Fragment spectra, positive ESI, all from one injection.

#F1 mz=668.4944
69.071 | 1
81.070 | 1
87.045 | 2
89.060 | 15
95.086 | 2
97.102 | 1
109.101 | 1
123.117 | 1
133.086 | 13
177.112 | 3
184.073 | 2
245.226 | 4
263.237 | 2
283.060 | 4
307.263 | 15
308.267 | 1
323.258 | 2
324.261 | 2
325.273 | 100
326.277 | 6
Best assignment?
C34H70NO11+; most likely C34H66O11 as [M+NH4]+. No structure assigned. (p = 0.91). It comes off at 50.8 min.
Fragment ions: 89.060: C4H9O2+; 133.086: C6H13O3+; 245.226: C18H29+; 307.263: C20H35O2+; 325.273: C20H37O3+

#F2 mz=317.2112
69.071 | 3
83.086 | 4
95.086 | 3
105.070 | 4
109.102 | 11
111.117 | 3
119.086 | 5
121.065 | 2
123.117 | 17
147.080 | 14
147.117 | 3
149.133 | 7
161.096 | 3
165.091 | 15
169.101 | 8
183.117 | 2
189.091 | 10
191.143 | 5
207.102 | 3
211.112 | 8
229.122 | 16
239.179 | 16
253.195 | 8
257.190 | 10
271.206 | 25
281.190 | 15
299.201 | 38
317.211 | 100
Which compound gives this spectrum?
Ion formula C20H29O3+; adduct and structure open. (p = 1.00). It comes off at 49.9 min.
Fragment ions: 69.071: C5H9+; 83.086: C6H11+; 95.086: C7H11+; 105.070: C8H9+; 109.102: C8H13+; 111.117: C8H15+; 119.086: C9H11+; 121.065: C8H9O+; 123.117: C9H15+; 147.080: C10H11O+; 147.117: C11H15+; 149.133: C11H17+; 161.096: C11H13O+; 165.091: C10H13O2+; 169.101: C13H13+; 183.117: C14H15+; 189.091: C12H13O2+; 191.143: C13H19O+; 207.102: C12H15O3+; 229.122: C15H17O2+; 239.179: C18H23+; 253.195: C19H25+; 257.190: C18H25O+; 271.206: C19H27O+; 281.190: C20H25O+; 299.201: C20H27O2+; 317.211: C20H29O3+ precursor

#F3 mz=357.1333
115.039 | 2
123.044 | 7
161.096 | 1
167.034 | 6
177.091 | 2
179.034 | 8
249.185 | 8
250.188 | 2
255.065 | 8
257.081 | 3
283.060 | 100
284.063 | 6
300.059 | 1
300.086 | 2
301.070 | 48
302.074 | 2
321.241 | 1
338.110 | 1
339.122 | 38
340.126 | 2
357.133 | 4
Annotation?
C20H21O6+; most likely C20H20O6 as [M+H]+. No structure assigned. (p = 0.84). It comes off at 49.9 min.
Fragment ions: 123.044: C7H7O2+; 167.034: C8H7O4+; 179.034: C9H7O4+; 255.065: C15H11O4+; 283.060: C16H11O5+; 301.070: C16H13O6+; 339.122: C20H19O5+; 357.133: C20H21O6+ precursor

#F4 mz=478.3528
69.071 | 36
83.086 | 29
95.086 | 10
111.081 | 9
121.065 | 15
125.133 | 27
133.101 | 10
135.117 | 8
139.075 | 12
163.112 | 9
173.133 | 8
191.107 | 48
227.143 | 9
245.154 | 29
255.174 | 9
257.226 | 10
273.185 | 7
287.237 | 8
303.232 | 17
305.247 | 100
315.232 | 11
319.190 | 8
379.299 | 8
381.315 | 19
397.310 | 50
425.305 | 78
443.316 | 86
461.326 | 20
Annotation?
Ion formula C28H48NO5+; adduct and structure open. (p = 1.00). It comes off at 50.9 min.
Fragment ions: 69.071: C5H9+; 83.086: C6H11+; 95.086: C7H11+; 111.081: C7H11O+; 121.065: C8H9O+; 125.133: C9H17+; 133.101: C10H13+; 135.117: C10H15+; 139.075: C8H11O2+; 163.112: C11H15O+; 173.133: C13H17+; 191.107: C12H15O2+; 227.143: C16H19O+; 245.154: C16H21O2+; 255.174: C18H23O+; 257.226: C19H29+; 273.185: C18H25O2+; 287.237: C20H31O+; 303.232: C20H31O2+; 305.247: C20H33O2+; 315.232: C21H31O2+; 319.190: C19H27O4+; 379.299: C27H39O+; 381.315: C27H41O+; 397.310: C27H41O2+; 425.305: C28H41O3+; 443.316: C28H43O4+; 461.326: C28H45O5+

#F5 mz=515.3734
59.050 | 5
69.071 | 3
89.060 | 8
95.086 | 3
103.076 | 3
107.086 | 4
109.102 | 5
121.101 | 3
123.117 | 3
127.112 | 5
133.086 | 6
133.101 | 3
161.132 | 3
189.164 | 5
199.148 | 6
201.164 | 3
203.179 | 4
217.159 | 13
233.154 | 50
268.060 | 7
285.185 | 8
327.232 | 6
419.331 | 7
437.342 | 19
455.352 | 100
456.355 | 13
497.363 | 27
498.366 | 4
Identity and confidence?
Ion formula C32H51O5+; adduct and structure open. (p = 0.98). It comes off at 49.9 min.
Fragment ions: 59.050: C3H7O+; 109.102: C8H13+; 127.112: C8H15O+; 189.164: C14H21+; 199.148: C15H19+; 217.159: C15H21O+; 233.154: C15H21O2+; 285.185: C19H25O2+; 327.232: C22H31O2+; 419.331: C30H43O+; 437.342: C30H45O2+; 455.352: C30H47O3+; 497.363: C32H49O4+

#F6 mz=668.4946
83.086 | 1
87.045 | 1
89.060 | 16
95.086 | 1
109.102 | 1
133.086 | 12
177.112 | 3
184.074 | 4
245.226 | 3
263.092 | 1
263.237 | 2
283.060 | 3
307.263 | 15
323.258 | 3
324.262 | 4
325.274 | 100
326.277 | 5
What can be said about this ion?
C34H70NO11+; most likely C34H66O11 as [M+NH4]+. No structure assigned. (p = 0.91). It comes off at 50.2 min.
Fragment ions: 89.060: C4H9O2+; 133.086: C6H13O3+; 307.263: C20H35O2+; 325.274: C20H37O3+

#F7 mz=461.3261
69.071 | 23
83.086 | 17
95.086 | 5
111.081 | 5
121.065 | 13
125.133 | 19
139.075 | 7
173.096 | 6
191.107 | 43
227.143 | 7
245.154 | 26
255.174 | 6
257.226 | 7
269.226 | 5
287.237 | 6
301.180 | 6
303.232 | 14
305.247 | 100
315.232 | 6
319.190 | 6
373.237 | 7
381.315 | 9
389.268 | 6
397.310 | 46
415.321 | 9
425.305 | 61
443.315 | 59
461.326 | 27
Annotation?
Ion formula C28H45O5+; adduct and structure open. (p = 1.00) May be an in-source fragment of F4. It comes off at 50.9 min.
Fragment ions: 69.071: C5H9+; 83.086: C6H11+; 95.086: C7H11+; 111.081: C7H11O+; 121.065: C8H9O+; 125.133: C9H17+; 139.075: C8H11O2+; 173.096: C12H13O+; 191.107: C12H15O2+; 227.143: C16H19O+; 245.154: C16H21O2+; 255.174: C18H23O+; 257.226: C19H29+; 269.226: C20H29+; 287.237: C20H31O+; 301.180: C19H25O3+; 303.232: C20H31O2+; 305.247: C20H33O2+; 315.232: C21H31O2+; 319.190: C19H27O4+; 373.237: C23H33O4+; 381.315: C27H41O+; 389.268: C24H37O4+; 397.310: C27H41O2+; 415.321: C27H43O3+; 425.305: C28H41O3+; 443.315: C28H43O4+; 461.326: C28H45O5+ precursor

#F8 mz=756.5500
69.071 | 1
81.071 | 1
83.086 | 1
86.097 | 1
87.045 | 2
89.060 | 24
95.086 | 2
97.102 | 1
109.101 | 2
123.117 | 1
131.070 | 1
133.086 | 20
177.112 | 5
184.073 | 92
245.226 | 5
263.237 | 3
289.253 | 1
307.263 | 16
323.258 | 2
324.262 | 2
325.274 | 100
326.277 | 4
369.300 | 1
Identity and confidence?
Level 3: PC 34:3 | C42H78NO8P | [M+H]+. It comes off at 50.6 min.
Fragment ions: 184.073: C5H15NO4P+; 245.226: C18H29+; 307.263: C20H35O2+; 325.274: C20H37O3+

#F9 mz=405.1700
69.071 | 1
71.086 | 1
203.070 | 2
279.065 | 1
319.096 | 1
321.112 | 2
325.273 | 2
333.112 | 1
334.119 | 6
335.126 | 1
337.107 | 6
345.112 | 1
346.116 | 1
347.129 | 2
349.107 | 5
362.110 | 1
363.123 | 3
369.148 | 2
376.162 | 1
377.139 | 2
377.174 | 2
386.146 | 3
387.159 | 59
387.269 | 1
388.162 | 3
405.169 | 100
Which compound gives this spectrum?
Ion formula C25H25O5+; adduct and structure open. (p = 1.00). It comes off at 50.7 min.
Fragment ions: 321.112: C20H17O4+; 337.107: C20H17O5+; 349.107: C21H17O5+; 363.123: C22H19O5+; 387.159: C25H23O4+; 405.169: C25H25O5+ precursor

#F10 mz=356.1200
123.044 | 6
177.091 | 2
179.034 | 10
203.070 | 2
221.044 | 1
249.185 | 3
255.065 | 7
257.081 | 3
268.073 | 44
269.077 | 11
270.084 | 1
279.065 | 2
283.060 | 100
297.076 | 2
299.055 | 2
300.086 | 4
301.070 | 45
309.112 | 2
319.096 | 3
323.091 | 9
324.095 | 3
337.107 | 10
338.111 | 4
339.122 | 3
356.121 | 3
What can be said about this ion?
No annotation. It comes off at 50.3 min.

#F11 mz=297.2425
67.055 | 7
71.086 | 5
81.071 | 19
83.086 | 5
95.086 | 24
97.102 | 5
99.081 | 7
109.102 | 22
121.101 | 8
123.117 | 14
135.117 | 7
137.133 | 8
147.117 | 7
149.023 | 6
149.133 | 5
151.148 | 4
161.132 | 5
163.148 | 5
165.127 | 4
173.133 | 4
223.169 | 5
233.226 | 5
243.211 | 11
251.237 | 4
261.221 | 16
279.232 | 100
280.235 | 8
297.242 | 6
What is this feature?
Ion formula C18H33O3+; adduct and structure open. (p = 1.00). It comes off at 50.0 min.
Fragment ions: 67.055: C5H7+; 71.086: C5H11+; 81.071: C6H9+; 83.086: C6H11+; 95.086: C7H11+; 97.102: C7H13+; 99.081: C6H11O+; 109.102: C8H13+; 121.101: C9H13+; 123.117: C9H15+; 135.117: C10H15+; 137.133: C10H17+; 147.117: C11H15+; 149.133: C11H17+; 151.148: C11H19+; 161.132: C12H17+; 163.148: C12H19+; 165.127: C11H17O+; 223.169: C14H23O2+; 233.226: C17H29+; 243.211: C18H27+; 251.237: C17H31O+; 261.221: C18H29O+; 279.232: C18H31O2+; 297.242: C18H33O3+ precursor

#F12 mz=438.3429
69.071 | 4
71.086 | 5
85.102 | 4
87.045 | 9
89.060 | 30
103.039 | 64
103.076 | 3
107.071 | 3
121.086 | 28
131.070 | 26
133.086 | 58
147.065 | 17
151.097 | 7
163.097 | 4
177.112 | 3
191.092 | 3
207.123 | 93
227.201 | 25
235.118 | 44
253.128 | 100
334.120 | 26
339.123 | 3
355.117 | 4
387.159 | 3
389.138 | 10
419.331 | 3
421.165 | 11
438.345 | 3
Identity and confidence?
C22H48NO7+; most likely C22H44O7 as [M+NH4]+. No structure assigned. (p = 0.95). It comes off at 50.0 min.
Fragment ions: 69.071: C5H9+; 71.086: C5H11+; 85.102: C6H13+; 87.045: C4H7O2+; 89.060: C4H9O2+; 103.039: C4H7O3+; 121.086: C5H13O3+; 131.070: C6H11O3+; 133.086: C6H13O3+; 147.065: C6H11O4+; 151.097: C6H15O4+; 163.097: C7H15O4+; 207.123: C9H19O5+; 227.201: C14H27O2+; 235.118: C10H19O6+; 253.128: C10H21O7+; 438.345: C22H48NO7+ precursor

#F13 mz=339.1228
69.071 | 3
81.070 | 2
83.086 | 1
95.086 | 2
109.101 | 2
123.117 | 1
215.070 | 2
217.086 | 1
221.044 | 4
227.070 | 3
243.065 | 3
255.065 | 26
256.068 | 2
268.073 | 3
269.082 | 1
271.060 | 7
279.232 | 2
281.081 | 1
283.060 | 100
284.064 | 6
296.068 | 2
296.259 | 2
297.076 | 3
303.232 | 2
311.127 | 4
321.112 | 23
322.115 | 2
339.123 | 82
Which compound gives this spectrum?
Ion formula C20H19O5+; adduct and structure open. (p = 1.00). It comes off at 50.2 min.
Fragment ions: 255.065: C15H11O4+; 271.060: C15H11O5+; 283.060: C16H11O5+; 311.127: C19H19O4+; 321.112: C20H17O4+; 339.123: C20H19O5+ precursor

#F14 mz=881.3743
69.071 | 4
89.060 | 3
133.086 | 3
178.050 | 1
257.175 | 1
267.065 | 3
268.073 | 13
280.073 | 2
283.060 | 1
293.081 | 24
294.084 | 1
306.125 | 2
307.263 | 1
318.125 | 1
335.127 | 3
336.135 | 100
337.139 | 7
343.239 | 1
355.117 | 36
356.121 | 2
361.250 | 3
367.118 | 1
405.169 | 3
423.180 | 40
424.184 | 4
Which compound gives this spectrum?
Unassigned. It comes off at 50.2 min.

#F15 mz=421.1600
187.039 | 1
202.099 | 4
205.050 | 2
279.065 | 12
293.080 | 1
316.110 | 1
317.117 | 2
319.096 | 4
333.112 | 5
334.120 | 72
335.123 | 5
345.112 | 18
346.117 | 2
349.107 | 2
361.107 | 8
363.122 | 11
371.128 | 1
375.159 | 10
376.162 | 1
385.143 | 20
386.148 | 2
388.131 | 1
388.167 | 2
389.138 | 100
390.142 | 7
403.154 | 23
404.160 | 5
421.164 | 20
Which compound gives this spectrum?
Unknown. It comes off at 50.2 min.

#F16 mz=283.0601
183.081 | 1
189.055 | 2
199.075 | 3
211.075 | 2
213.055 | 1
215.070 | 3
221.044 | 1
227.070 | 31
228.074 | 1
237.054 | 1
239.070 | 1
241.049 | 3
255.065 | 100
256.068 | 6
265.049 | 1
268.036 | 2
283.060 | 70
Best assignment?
Ion formula C16H11O5+; adduct and structure open. (p = 1.00). It comes off at 50.9 min.
Fragment ions: 227.070: C14H11O3+; 255.065: C15H11O4+; 283.060: C16H11O5+ precursor

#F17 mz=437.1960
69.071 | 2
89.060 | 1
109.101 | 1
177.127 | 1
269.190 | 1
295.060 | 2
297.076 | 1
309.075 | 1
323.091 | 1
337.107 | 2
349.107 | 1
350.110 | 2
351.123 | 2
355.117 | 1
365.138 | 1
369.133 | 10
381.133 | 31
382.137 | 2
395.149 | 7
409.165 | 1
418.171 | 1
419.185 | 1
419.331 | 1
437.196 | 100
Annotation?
Ion formula C26H29O6+; adduct and structure open. Class: Isoflavonoids. (p = 0.99). It comes off at 50.3 min.
Fragment ions: 69.071: C5H9+; 295.060: C17H11O5+; 337.107: C20H17O5+; 349.107: C21H17O5+; 351.123: C21H19O5+; 369.133: C21H21O6+; 381.133: C22H21O6+; 395.149: C23H23O6+; 437.196: C26H29O6+ precursor

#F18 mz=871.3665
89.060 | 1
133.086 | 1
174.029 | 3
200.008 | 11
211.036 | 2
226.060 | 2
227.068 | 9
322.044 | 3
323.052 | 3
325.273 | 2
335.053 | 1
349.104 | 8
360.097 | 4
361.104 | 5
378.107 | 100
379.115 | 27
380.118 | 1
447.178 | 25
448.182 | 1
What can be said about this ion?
Ion formula C50H56NaO12+; adduct and structure open. (p = 0.98). It comes off at 50.9 min.
Ranked candidates for C25H28O6 [2M+Na]+: arugosin A (hydroxy-aldehyde form), CC(C)=CCOc1c(C)cc(O)c(C(=O)c2c(O)ccc(CC=C(C)C)c2O)c1C=O, p=18%; arugosin A (lactol form), CC(C)=CCOc1c(C)cc(O)c2c1C(O)Oc1ccc(CC=C(C)C)c(O)c1C2=O, p=7%; arugosin B, CC(C)=CCOc1c(C)cc(O)c2c1C(O)Oc1c(CC=C(C)C)ccc(O)c1C2=O, p=5%; none of these, p=70%
Fragment ions: 200.008: C9H5NaO4+•; 227.068: C12H12NaO3+; 349.104: C19H18NaO5+; 361.104: C20H18NaO5+; 378.107: C20H19NaO6+•

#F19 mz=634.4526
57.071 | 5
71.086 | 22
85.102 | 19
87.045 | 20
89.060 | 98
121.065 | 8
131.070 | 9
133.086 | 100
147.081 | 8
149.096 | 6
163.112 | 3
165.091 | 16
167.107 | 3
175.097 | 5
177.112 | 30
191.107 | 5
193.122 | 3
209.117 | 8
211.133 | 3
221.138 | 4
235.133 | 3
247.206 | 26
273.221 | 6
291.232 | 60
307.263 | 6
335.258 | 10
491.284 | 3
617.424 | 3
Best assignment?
Nonoxynol-9, C33H60O10, [M+NH4]+, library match (level 2). SMILES O(CCOCCOCCOCCOCCOCCOCCOCCO)CCOc1ccc(CCCCCCCCC)cc1 Isomers are not excluded. Class: Benzenoids > Phenol ethers. It comes off at 50.3 min.
Fragment ions: 57.071: C4H9+ (*CCCC); 71.086: C5H11+ (*CCCCC); 85.102: C6H13+ (*CCCCCC); 87.045: C4H7O2+; 89.060: C4H9O2+ (*CCOCCO); 121.065: C8H9O+; 131.070: C6H11O3+; 133.086: C6H13O3+ (*CCOCCOCCO); 147.081: C10H11O+; 149.096: C10H13O+; 163.112: C11H15O+; 165.091: C10H13O2+; 175.097: C8H15O4+; 177.112: C8H17O4+ (*CCOCCOCCOCCO); 191.107: C12H15O2+; 193.122: C12H17O2+; 209.117: C12H17O3+; 211.133: C12H19O3+; 221.138: C10H21O5+ (*CCOCCOCCOCCOCCO); 247.206: C17H27O+ (*CCOc1ccc(CCCCCCCCC)cc1); 273.221: C19H29O+; 291.232: C19H31O2+ (*CCOCCOc1ccc(CCCCCCCCC)cc1); 335.258: C21H35O3+ (*CCOCCOCCOc1ccc(CCCCCCCCC)cc1); 491.284: C24H43O10+ (*c1ccc(OCCOCCOCCOCCOCCOCCOCCOCCOCCO)cc1)

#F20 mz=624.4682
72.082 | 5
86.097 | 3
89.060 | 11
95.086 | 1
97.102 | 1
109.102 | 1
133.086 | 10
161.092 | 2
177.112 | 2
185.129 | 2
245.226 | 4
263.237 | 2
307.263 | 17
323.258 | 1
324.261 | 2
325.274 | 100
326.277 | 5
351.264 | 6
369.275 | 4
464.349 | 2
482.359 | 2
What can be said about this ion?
C32H66NO10+; most likely C32H62O10 as [M+NH4]+. No structure assigned. (p = 0.91). It comes off at 50.9 min.
Fragment ions: 89.060: C4H9O2+; 133.086: C6H13O3+; 307.263: C20H35O2+; 325.274: C20H37O3+

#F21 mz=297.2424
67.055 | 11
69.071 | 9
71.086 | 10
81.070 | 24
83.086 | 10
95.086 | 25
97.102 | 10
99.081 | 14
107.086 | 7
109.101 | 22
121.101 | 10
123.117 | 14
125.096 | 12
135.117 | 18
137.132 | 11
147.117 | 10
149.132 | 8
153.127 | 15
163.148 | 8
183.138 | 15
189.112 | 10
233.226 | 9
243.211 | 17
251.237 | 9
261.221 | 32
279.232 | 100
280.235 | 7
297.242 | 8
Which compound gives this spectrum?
Ion formula C18H33O3+; adduct and structure open. (p = 1.00). It comes off at 50.8 min.
Fragment ions: 67.055: C5H7+; 69.071: C5H9+; 71.086: C5H11+; 81.070: C6H9+; 83.086: C6H11+; 95.086: C7H11+; 97.102: C7H13+; 99.081: C6H11O+; 107.086: C8H11+; 109.101: C8H13+; 121.101: C9H13+; 123.117: C9H15+; 125.096: C8H13O+; 135.117: C10H15+; 137.132: C10H17+; 147.117: C11H15+; 149.132: C11H17+; 153.127: C10H17O+; 163.148: C12H19+; 183.138: C11H19O2+; 233.226: C17H29+; 243.211: C18H27+; 251.237: C17H31O+; 261.221: C18H29O+; 279.232: C18H31O2+; 297.242: C18H33O3+ precursor

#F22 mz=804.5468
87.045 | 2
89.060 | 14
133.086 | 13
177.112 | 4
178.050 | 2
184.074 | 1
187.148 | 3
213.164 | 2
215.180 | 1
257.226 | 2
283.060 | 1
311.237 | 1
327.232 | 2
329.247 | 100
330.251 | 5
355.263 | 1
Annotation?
No annotation. It comes off at 50.7 min.

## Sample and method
Sample origin: Aspergillus nidulans
MS platform: Q Exactive
Preparation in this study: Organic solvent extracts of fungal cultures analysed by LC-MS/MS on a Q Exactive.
Strain: FGSC A4
Genotype: wild type
Extract: organic solvent extract
Title: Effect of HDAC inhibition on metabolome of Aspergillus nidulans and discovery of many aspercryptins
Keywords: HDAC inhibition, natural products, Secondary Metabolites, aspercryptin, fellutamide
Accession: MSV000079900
